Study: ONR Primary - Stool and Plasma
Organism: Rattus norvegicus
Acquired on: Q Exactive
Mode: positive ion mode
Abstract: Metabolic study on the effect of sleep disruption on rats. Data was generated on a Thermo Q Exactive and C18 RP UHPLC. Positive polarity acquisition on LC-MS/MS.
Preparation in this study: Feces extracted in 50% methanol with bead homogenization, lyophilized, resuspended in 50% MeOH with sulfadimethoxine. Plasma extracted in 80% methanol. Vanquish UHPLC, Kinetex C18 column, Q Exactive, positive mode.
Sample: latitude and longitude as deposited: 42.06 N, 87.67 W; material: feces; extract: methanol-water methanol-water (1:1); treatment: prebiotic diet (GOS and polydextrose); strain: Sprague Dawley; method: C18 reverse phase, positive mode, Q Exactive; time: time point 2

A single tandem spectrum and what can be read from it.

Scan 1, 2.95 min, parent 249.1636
105.0701:6[C8H9+] 119.0855:18[C9H11+] 143.0856:13[C11H11+] 147.1164:7[C11H15+] 159.1170:8[C12H15+] 161.0957:7 165.0000:16 171.1172:7[C13H15+] 193.1005:9 205.0996:6 207.1165:30[C16H15+] 219.1161:9 220.1234:11 221.1323:15[C17H17+] 231.1379:12 234.1396:10 249.1649:100[precursor]
Ion formula C19H21+; adduct and structure open. Estimated probability 0.94.
